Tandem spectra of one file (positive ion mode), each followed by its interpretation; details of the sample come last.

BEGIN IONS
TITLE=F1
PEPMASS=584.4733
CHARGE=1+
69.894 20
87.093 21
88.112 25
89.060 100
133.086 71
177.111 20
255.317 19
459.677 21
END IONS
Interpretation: Ion formula C30H66NO9+; adduct and structure open. Likely class: Organooxygen compounds. It comes off at 18.0 min. Collision energy 30.
Annotated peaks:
m/z 89.060 C4H9O2+
m/z 133.086 C6H13O3+

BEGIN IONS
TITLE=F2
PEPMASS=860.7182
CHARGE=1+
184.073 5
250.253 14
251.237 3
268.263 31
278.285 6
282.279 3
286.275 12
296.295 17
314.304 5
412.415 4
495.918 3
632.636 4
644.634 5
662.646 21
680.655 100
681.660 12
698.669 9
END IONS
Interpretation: Ion C49H98NO10+, likely [M+H]+ of C49H97NO10; structure open. Likely class: Sphingolipids. It comes off at 18.0 min. Collision energy 30.
Annotated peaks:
m/z 250.253 C17H32N+
m/z 268.263 C17H34NO+
m/z 278.285 C19H36N+
m/z 296.295 C19H38NO+
m/z 314.304 C19H40NO2+
m/z 412.415 C26H54NO2+
m/z 680.655 C43H86NO4+ (loss of C6H12O6)

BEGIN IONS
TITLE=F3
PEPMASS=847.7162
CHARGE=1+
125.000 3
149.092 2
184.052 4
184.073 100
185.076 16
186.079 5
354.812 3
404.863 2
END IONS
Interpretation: Unassigned. It comes off at 18.0 min. Collision energy 30.

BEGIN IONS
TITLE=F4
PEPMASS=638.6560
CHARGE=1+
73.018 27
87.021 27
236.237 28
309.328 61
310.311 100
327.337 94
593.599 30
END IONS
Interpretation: Unknown. It comes off at 18.0 min. Collision energy 30.

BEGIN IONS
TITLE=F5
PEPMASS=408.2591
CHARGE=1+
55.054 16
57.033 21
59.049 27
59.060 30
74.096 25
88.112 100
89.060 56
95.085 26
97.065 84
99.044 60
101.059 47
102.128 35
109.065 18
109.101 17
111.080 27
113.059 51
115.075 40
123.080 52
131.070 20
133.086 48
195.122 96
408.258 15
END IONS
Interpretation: Tentative composition C19H38NO8+. It comes off at 18.1 min. Collision energy 30.
Annotated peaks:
m/z 55.054 C4H7+
m/z 57.033 C3H5O+
m/z 59.049 C3H7O+
m/z 74.096 C4H12N+
m/z 88.112 C5H14N+
m/z 89.060 C4H9O2+
m/z 95.085 C7H11+
m/z 97.065 C6H9O+
m/z 99.044 C5H7O2+
m/z 101.059 C5H9O2+
m/z 102.128 C6H16N+
m/z 109.065 C7H9O+
m/z 109.101 C8H13+
m/z 111.080 C7H11O+
m/z 113.059 C6H9O2+
m/z 115.075 C6H11O2+
m/z 123.080 C8H11O+
m/z 131.070 C6H11O3+
m/z 133.086 C6H13O3+
m/z 195.122 C8H19O5+
m/z 408.258 C19H38NO8+ precursor

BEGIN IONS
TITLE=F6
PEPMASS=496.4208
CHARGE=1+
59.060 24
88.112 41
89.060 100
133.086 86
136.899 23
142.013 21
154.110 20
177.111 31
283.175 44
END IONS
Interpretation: Ion formula C26H58NO7+; adduct and structure open. It comes off at 18.1 min. Collision energy 30.
Annotated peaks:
m/z 283.175 C12H27O7+

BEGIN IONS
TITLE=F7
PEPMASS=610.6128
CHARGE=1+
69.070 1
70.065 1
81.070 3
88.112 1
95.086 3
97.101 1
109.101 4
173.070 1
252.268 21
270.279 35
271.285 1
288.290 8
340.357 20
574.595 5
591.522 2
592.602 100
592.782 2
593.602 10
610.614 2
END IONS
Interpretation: Ion C39H80NO3+, likely [M+H]+ of C39H79NO3; structure open. Likely class: Sphingolipids. It comes off at 18.2 min. Collision energy 30.
Annotated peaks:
m/z 109.101 C8H13+
m/z 252.268 C17H34N+
m/z 270.279 C17H36NO+
m/z 288.290 C17H38NO2+
m/z 340.357 C22H46NO+
m/z 592.602 C39H78NO2+ (loss of H2O)
m/z 610.614 C39H80NO3+ precursor

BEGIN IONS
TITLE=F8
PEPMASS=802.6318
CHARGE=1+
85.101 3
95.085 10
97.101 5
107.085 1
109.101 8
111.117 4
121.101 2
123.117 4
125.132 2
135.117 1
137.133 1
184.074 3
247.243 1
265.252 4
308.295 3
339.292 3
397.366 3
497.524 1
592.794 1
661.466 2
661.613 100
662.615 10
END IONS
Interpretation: Level 3: PE 40:1 | C45H88NO8P | [M+H]+. Only the total of carbons and double bonds is known. It comes off at 18.2 min. Collision energy 30.
Annotated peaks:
m/z 95.085 C7H11+
m/z 97.101 C7H13+
m/z 109.101 C8H13+
m/z 123.117 C9H15+
m/z 265.252 C18H33O+
m/z 661.613 C43H81O4+ (loss of C2H8NO4P)

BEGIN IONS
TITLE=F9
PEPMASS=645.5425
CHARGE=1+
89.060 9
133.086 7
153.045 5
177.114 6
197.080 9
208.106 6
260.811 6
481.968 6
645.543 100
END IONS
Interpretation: Tentative composition C39H74NaO5+. It comes off at 18.2 min. Collision energy 30.
Annotated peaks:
m/z 197.080 C10H13O4+
m/z 645.543 C39H74NaO5+ precursor

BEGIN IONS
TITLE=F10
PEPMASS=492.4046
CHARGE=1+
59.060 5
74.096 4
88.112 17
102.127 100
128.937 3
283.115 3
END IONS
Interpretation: Tentative composition C30H54NO4+. It comes off at 18.2 min. Collision energy 30.
Annotated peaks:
m/z 74.096 C4H12N+
m/z 88.112 C5H14N+
m/z 102.127 C6H16N+

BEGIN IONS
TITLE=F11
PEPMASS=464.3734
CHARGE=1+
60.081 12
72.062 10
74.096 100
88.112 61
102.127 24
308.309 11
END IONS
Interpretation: Ion formula C28H50NO4+; adduct and structure open. It comes off at 18.2 min. Collision energy 30.
Annotated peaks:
m/z 60.081 C3H10N+
m/z 74.096 C4H12N+
m/z 88.112 C5H14N+
m/z 102.127 C6H16N+

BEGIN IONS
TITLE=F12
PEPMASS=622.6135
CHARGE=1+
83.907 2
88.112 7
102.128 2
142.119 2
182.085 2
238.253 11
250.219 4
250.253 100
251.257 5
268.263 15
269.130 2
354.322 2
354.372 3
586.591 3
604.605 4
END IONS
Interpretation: Ion formula C40H80NO3+; adduct and structure open. Likely class: Sphingolipids. It comes off at 18.3 min. Collision energy 30.
Annotated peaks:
m/z 88.112 C5H14N+
m/z 238.253 C16H32N+
m/z 250.253 C17H32N+
m/z 268.263 C17H34NO+

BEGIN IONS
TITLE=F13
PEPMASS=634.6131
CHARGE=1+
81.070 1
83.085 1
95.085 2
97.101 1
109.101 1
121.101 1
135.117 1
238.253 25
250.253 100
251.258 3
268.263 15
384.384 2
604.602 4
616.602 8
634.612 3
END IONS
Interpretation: Ion C41H80NO3+, likely [M+H]+ of C41H79NO3; structure open. Likely class: Sphingolipids. It comes off at 18.3 min. Collision energy 30.
Annotated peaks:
m/z 238.253 C16H32N+
m/z 250.253 C17H32N+
m/z 268.263 C17H34NO+
m/z 616.602 C41H78NO2+ (loss of H2O)
m/z 634.612 C41H80NO3+ precursor

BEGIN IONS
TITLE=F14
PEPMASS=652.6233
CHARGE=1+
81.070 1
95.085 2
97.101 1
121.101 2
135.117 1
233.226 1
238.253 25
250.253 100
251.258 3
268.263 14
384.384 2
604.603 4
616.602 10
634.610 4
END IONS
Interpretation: Ion C41H82NO4+, likely [M+H]+ of C41H81NO4; structure open. Likely class: Sphingolipids. It comes off at 18.3 min. Collision energy 30.
Annotated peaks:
m/z 238.253 C16H32N+
m/z 250.253 C17H32N+
m/z 268.263 C17H34NO+
m/z 604.603 C40H78NO2+ (loss of CH4O2)
m/z 616.602 C41H78NO2+ (loss of 2 H2O)

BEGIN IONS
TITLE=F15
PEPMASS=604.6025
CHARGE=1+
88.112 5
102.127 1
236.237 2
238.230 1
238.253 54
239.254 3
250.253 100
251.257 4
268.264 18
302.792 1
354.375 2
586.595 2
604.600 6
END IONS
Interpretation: Ion formula C40H78NO2+; adduct and structure open. It comes off at 18.3 min. Collision energy 30.
Annotated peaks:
m/z 88.112 C5H14N+
m/z 238.253 C16H32N+
m/z 250.253 C17H32N+
m/z 268.264 C17H34NO+
m/z 604.600 C40H78NO2+ precursor

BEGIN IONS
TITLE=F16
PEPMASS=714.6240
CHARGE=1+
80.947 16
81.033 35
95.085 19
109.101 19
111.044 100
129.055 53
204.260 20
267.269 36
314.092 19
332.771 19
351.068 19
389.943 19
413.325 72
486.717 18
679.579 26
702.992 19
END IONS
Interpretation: Ion C42H84NO7+, likely [M+NH4]+ of C42H80O7; structure open. It comes off at 18.3 min. Collision energy 30.
Annotated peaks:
m/z 81.033 C5H5O+
m/z 95.085 C7H11+
m/z 109.101 C8H13+
m/z 111.044 C6H7O2+
m/z 129.055 C6H9O3+
m/z 413.325 C24H45O5+
Possible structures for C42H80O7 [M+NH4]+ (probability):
0.14 CCCCCCCCCCCCCCCCCC(=O)OC(CO)C1OCC(O)C1OC(=O)CCCCCCCCCCCCCCCCC
0.08 CC(C)CCCCCCCCCCCCCCC(=O)OCC(OC(=O)CCCCCCCCCCCCCCC(C)C)C1OCC(O)C1O
0.08 CCCCCCCCCCCCCCCCCC(=O)OCC(OC(=O)CCCCCCCCCCCCCCCCC)C1OCC(O)C1O
0.06 CCCCCCCCCCCCCCCCCC(=O)OCC1OCC(O)C(OC(=O)CCCCCCCCCCCCCCCCC)C1O
0.05 CCCCCCCCCCCCCCCCCC(=O)OC1CC(CO)OC1(CO)OC(=O)CCCCCCCCCCCCCCCCC
0.59 something else

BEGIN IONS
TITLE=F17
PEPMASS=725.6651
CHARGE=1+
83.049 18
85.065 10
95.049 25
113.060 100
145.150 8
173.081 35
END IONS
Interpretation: Formula C45H88O6 ([M+H]+), rings plus double bonds: 2. No structure assigned. It comes off at 18.3 min. Collision energy 30.
Annotated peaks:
m/z 83.049 C5H7O+
m/z 85.065 C5H9O+
m/z 95.049 C6H7O+
m/z 113.060 C6H9O2+
m/z 173.081 C8H13O4+

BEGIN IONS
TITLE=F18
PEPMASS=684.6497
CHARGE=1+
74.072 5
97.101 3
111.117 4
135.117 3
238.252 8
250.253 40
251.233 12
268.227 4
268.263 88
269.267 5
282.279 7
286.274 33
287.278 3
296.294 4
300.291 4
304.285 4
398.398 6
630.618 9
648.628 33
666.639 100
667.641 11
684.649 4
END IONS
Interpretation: Ion C42H86NO5+, likely [M+H]+ of C42H85NO5; structure open. Likely class: Sphingolipids. It comes off at 18.4 min. Collision energy 30.
Annotated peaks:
m/z 238.252 C16H32N+
m/z 250.253 C17H32N+
m/z 268.227 C16H30NO2+
m/z 268.263 C17H34NO+
m/z 282.279 C18H36NO+
m/z 286.274 C17H36NO2+
m/z 296.294 C19H38NO+
m/z 304.285 C17H38NO3+
m/z 398.398 C25H52NO2+
m/z 630.618 C42H80NO2+ (loss of 3 H2O)
m/z 648.628 C42H82NO3+ (loss of 2 H2O)
m/z 666.639 C42H84NO4+ (loss of H2O)
m/z 684.649 C42H86NO5+ precursor

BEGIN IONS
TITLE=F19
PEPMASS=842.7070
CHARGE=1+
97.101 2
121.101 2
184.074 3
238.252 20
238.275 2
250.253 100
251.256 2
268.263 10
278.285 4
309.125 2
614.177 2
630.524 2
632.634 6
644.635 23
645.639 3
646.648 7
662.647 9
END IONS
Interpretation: [M+H]+ of HexCer 43:1;O3, C49H95NO9. It comes off at 18.4 min. Collision energy 30.
Annotated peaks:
m/z 238.252 C16H32N+
m/z 250.253 C17H32N+
m/z 268.263 C17H34NO+
m/z 632.634 C42H82NO2+
m/z 646.648 C43H84NO2+ (loss of C6H12O7)

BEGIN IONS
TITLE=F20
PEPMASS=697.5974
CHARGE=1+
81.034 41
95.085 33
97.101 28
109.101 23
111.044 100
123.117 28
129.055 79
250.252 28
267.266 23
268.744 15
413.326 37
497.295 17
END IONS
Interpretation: Ion C42H81O7+, likely [M+H]+ of C42H80O7; structure open. It comes off at 18.4 min. Collision energy 30.
Annotated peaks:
m/z 81.034 C5H5O+
m/z 95.085 C7H11+
m/z 97.101 C7H13+
m/z 109.101 C8H13+
m/z 111.044 C6H7O2+
m/z 123.117 C9H15+
m/z 129.055 C6H9O3+
m/z 413.326 C24H45O5+
Possible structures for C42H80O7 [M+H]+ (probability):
0.11 CCCCCCCCCCCCCCCCCC(=O)OC(CO)C1OCC(O)C1OC(=O)CCCCCCCCCCCCCCCCC
0.10 CC(C)CCCCCCCCCCCCCCC(=O)OCC(OC(=O)CCCCCCCCCCCCCCC(C)C)C1OCC(O)C1O
0.09 CCCCCCCCCCCCCCCCCC(=O)OCC(OC(=O)CCCCCCCCCCCCCCCCC)C1OCC(O)C1O
0.05 CCCCCCCCCCCCCCCCCC(=O)OCC1OCC(O)C(OC(=O)CCCCCCCCCCCCCCCCC)C1O
0.65 something else

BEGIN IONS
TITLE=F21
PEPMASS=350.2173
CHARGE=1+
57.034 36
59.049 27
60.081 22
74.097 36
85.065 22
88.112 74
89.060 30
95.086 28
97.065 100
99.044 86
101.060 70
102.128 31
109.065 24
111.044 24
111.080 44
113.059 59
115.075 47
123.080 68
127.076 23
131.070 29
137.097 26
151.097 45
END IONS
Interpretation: Ion formula C16H32NO7+; adduct and structure open. It comes off at 18.5 min. Collision energy 30.
Annotated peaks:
m/z 57.034 C3H5O+
m/z 59.049 C3H7O+
m/z 85.065 C5H9O+
m/z 89.060 C4H9O2+
m/z 95.086 C7H11+
m/z 97.065 C6H9O+
m/z 99.044 C5H7O2+
m/z 101.060 C5H9O2+
m/z 109.065 C7H9O+
m/z 111.044 C6H7O2+
m/z 111.080 C7H11O+
m/z 113.059 C6H9O2+
m/z 115.075 C6H11O2+
m/z 123.080 C8H11O+
m/z 127.076 C7H11O2+
m/z 131.070 C6H11O3+
m/z 137.097 C9H13O+
m/z 151.097 C6H15O4+ (loss of C10H17NO3)

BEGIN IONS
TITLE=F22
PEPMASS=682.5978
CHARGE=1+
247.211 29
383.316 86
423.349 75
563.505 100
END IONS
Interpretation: Ion formula C41H80NO6+; adduct and structure open. Likely class: Glycerolipids. It comes off at 18.5 min. Collision energy 30.
Annotated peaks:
m/z 383.316 C23H43O4+
m/z 563.505 C39H65NO+•

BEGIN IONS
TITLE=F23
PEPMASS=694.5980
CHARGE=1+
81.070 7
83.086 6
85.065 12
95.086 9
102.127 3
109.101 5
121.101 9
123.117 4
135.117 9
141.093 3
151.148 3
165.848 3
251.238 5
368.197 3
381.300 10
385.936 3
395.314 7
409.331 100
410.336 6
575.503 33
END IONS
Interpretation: Ion C42H80NO6+, likely [M+NH4]+ of C42H76O6; structure open. Likely class: Glycerolipids. It comes off at 18.5 min. Collision energy 30.
Annotated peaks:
m/z 81.070 C6H9+
m/z 83.086 C6H11+
m/z 85.065 C5H9O+
m/z 95.086 C7H11+
m/z 109.101 C8H13+
m/z 121.101 C9H13+
m/z 135.117 C10H15+
m/z 381.300 C23H41O4+
m/z 409.331 C25H45O4+
m/z 575.503 C37H67O4+ (loss of C5H13NO2)

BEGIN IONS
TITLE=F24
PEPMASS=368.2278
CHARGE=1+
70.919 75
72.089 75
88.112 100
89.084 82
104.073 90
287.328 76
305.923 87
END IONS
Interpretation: No confident match or formula. It comes off at 18.6 min. Collision energy 30.

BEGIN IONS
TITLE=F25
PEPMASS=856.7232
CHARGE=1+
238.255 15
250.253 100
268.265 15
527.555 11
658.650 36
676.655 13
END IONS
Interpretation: [M+H]+ of HexCer 44:1;O3, C50H97NO9. It comes off at 18.7 min. Collision energy 30.
Annotated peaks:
m/z 250.253 C17H32N+
m/z 527.555 C38H71+
m/z 658.650 C44H84NO2+ (loss of C6H14O7)

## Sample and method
Source: Caenorhabditis elegans
MS platform: Thermo Orbitrap ID-X Tribrid
Study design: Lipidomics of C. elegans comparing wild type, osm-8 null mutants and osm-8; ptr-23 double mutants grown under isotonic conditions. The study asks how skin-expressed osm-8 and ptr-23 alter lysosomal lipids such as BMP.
Medium: NGM plates with OP50, 51 mM NaCl
Method: positive mode lipidomics, C18
Time: day 1 adult
Genotype: osm-8(dr170) mutant
Material: whole worms (day 1 adults)
Study: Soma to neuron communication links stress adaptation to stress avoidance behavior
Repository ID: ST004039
